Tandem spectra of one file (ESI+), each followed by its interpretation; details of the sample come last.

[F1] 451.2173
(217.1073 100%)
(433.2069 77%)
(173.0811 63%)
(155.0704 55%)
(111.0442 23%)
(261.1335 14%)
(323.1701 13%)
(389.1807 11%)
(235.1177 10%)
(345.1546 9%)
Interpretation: Composition C20H35O11+; not identified further. Class: Carboxylic acids and derivatives.
Peak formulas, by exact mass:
  111.0442 = C6H7O2+
  155.0704 = C8H11O3+
  173.0811 = C8H13O4+
  217.1073 = C10H17O5+
  235.1177 = C10H19O6+
  261.1335 = C12H21O6+
  323.1701 = C14H27O8+
  345.1546 = C16H25O8+
  389.1807 = C18H29O9+ loss of C2H6O2
  433.2069 = C20H33O10+ loss of H2O

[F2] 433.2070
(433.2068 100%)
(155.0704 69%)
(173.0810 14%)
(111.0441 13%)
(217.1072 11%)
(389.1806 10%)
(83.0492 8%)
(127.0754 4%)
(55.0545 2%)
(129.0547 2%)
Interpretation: Composition C20H33O10+; not identified further. Class: Carboxylic acids and derivatives.
Peak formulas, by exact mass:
  83.0492 = C5H7O+
  111.0441 = C6H7O2+
  127.0754 = C7H11O2+
  155.0704 = C8H11O3+
  173.0810 = C8H13O4+
  217.1072 = C10H17O5+
  389.1806 = C18H29O9+ loss of C2H4O
  433.2068 = precursor

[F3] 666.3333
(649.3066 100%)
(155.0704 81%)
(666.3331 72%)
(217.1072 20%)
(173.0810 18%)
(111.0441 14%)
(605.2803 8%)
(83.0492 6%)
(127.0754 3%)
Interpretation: C30H52NO15+; most likely C30H48O15 as [M+NH4]+. No structure assigned. Class: Carboxylic acids and derivatives.
Possible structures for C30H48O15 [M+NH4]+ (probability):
  O=C1CCCCC(=O)OCCOCCOC(=O)CCCCC(=O)OCCOCCOC(=O)CCCCC(=O)OCCOCCO1 (in silico): 21%
  not listed: 79%
Peak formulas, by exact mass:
  83.0492 = C5H7O+
  111.0441 = C6H7O2+
  155.0704 = C8H11O3+
  173.0810 = C8H13O4+
  217.1072 = C10H17O5+
  605.2803 = C28H45O14+ loss of C2H7NO
  649.3066 = C30H49O15+ loss of NH3
  666.3331 = precursor

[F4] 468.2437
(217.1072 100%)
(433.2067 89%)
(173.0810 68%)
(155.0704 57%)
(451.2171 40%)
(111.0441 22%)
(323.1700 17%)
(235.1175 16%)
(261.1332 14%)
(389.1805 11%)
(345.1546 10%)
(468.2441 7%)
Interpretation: C20H38NO11+; most likely C20H34O11 as [M+NH4]+. No structure assigned. Class: Carboxylic acids and derivatives.
Possible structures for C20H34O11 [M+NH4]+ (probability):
  O=C(O)CCCCC(=O)OCCOCCOC(=O)CCCCC(=O)OCCOCCO (in silico): 11%
  not listed: 89%
Peak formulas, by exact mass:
  111.0441 = C6H7O2+
  155.0704 = C8H11O3+
  173.0810 = C8H13O4+
  217.1072 = C10H17O5+
  235.1175 = C10H19O6+
  261.1332 = C12H21O6+
  323.1700 = C14H27O8+
  389.1805 = C18H29O9+ loss of C2H9NO2
  433.2067 = C20H33O10+ loss of H2O + NH3
  451.2171 = C20H35O11+ loss of NH3
  468.2441 = precursor

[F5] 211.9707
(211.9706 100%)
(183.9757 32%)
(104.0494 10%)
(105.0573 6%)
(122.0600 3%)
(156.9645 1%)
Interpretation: Composition C8H7BrNO+; not identified further.
Possible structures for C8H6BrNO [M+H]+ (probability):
  4-bromo-1,3-dihydroindol-2-one, O=C1Cc2c(Br)cccc2N1: 4%
  5-Bromooxindole, O=C1Cc2cc(Br)ccc2N1: 4%
  7-bromo-1,3-dihydroindol-2-one, O=C1Cc2cccc(Br)c2N1: 3%
  not listed: 89%
Peak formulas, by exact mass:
  104.0494 = C7H6N+
  105.0573 = C7H7N+•
  183.9757 = C7H7BrN+ loss of CO
  211.9706 = precursor

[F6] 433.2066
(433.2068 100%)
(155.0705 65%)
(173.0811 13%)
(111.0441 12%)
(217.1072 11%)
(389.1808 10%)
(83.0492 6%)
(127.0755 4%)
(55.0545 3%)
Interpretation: Composition C20H33O10+; not identified further. Class: Carboxylic acids and derivatives. May be an in-source fragment of F1.
Peak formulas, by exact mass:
  55.0545 = C4H7+
  83.0492 = C5H7O+
  111.0441 = C6H7O2+
  127.0755 = C7H11O2+
  155.0705 = C8H11O3+
  173.0811 = C8H13O4+
  217.1072 = C10H17O5+
  389.1808 = C18H29O9+ loss of C2H4O
  433.2068 = precursor

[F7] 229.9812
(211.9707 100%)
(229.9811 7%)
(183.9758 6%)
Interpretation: C8H9BrNO2+; most likely C8H8BrNO2 as [M+H]+. No structure assigned. Class: Benzene and substituted derivatives.
Possible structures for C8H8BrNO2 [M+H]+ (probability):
  2-amino-3-bromo-5-methylbenzoic acid, Cc1cc(Br)c(N)c(C(=O)O)c1: 7%
  2-amino-5-bromo-3-methylbenzoic acid, Cc1cc(Br)cc(C(=O)O)c1N: 6%
  not listed: 87%
Peak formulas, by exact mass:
  183.9758 = C7H7BrN+ loss of CH2O2
  211.9707 = C8H7BrNO+ loss of H2O
  229.9811 = precursor

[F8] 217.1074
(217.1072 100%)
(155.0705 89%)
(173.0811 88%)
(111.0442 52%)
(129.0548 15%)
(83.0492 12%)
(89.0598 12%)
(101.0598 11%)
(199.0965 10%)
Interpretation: Composition C10H17O5+; not identified further.
Peak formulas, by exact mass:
  83.0492 = C5H7O+
  89.0598 = C4H9O2+
  101.0598 = C5H9O2+
  111.0442 = C6H7O2+
  129.0548 = C6H9O3+ loss of C4H8O2
  155.0705 = C8H11O3+ loss of C2H6O2
  173.0811 = C8H13O4+ loss of C2H4O
  199.0965 = C10H15O4+ loss of H2O
  217.1072 = precursor

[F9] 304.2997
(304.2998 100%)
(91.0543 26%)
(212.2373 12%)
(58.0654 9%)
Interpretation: [M]+ of C21H38N: Benzododecinium, CCCCCCCCCCCC[N+](C)(C)Cc1ccccc1, or an isomer much like it. Class: Benzene and substituted derivatives.
Possible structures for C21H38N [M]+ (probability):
  Benzododecinium, CCCCCCCCCCCC[N+](C)(C)Cc1ccccc1: 97%
  not listed: 3%
Peak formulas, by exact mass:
  58.0654 = C3H8N+
  91.0543 = C7H7+
  212.2373 = C14H30N+ loss of C7H8
  304.2998 = precursor

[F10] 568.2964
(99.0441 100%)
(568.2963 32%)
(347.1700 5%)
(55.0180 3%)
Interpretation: C25H46NO13+; most likely C25H42O13 as [M+NH4]+. No structure assigned.
Peak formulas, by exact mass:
  99.0441 = C5H7O2+
  347.1700 = C16H27O8+
  568.2963 = precursor

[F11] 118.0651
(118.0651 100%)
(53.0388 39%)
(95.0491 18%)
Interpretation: Composition C8H8N+; not identified further.
Peak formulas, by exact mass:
  53.0388 = C4H5+ loss of C4H3N
  118.0651 = precursor

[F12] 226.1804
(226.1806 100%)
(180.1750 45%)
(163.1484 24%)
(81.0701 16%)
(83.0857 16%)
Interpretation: C13H24NO2+; most likely C13H23NO2 as [M+H]+. No structure assigned. Class: Carboxylic acids and derivatives.
Possible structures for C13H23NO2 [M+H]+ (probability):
  1-amino-4-cyclohexylcyclohexane-1-carboxylic acid, NC1(C(=O)O)CCC(C2CCCCC2)CC1: 17%
  4-amino-1-cyclohexylcyclohexane-1-carboxylic acid, NC1CCC(C(=O)O)(C2CCCCC2)CC1: 9%
  NC(CC1CCCC2CCCCC21)C(=O)O: 9%
  not listed: 65%
Peak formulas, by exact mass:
  81.0701 = C6H9+
  83.0857 = C6H11+
  163.1484 = C12H19+ loss of CH5NO2
  180.1750 = C12H22N+ loss of CH2O2
  226.1806 = precursor

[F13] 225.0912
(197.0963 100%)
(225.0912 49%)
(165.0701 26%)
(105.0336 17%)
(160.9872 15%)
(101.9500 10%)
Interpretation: Composition C15H13O2+; not identified further.
Possible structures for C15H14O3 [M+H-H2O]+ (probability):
  methyl 2-hydroxy-2,2-diphenylacetate, COC(=O)C(O)(c1ccccc1)c1ccccc1: 49%
  not listed: 51%
Peak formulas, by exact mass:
  105.0336 = C7H5O+
  165.0701 = C13H9+ loss of C2H4O2
  197.0963 = C14H13O+ loss of CO
  225.0912 = precursor

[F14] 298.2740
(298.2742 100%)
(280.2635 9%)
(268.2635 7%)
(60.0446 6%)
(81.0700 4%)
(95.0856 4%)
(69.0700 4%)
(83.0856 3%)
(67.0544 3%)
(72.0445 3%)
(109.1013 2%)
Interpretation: Composition C18H36NO2+; not identified further.
Peak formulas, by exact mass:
  60.0446 = C2H6NO+
  67.0544 = C5H7+
  69.0700 = C5H9+
  72.0445 = C3H6NO+
  81.0700 = C6H9+
  83.0856 = C6H11+
  95.0856 = C7H11+
  109.1013 = C8H13+
  268.2635 = C17H34NO+ loss of CH2O
  280.2635 = C18H34NO+ loss of H2O
  298.2742 = precursor

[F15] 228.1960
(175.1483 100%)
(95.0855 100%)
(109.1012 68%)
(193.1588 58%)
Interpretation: Composition C13H26NO2+; not identified further.
Peak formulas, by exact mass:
  95.0855 = C7H11+
  109.1012 = C8H13+
  175.1483 = C13H19+ loss of 2 H2O + NH3
  193.1588 = C13H21O+ loss of H2O + NH3

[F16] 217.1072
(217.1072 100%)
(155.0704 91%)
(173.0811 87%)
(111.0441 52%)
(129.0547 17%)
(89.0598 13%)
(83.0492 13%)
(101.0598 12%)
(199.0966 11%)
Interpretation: Composition C10H17O5+; not identified further.
Peak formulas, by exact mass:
  83.0492 = C5H7O+
  89.0598 = C4H9O2+
  101.0598 = C5H9O2+
  111.0441 = C6H7O2+
  129.0547 = C6H9O3+ loss of C4H8O2
  155.0704 = C8H11O3+ loss of C2H6O2
  173.0811 = C8H13O4+ loss of C2H4O
  199.0966 = C10H15O4+ loss of H2O
  217.1072 = precursor

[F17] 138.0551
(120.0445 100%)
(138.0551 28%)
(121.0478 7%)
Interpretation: Composition C7H8NO2+; not identified further.
Peak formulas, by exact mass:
  120.0445 = C7H6NO+ loss of H2O
  138.0551 = precursor

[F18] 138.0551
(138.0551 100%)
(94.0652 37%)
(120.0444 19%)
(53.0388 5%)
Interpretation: Composition C7H8NO2+; not identified further.
Peak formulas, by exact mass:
  53.0388 = C4H5+ loss of C3H3NO2
  94.0652 = C6H8N+ loss of CO2
  120.0444 = C7H6NO+ loss of H2O
  138.0551 = precursor
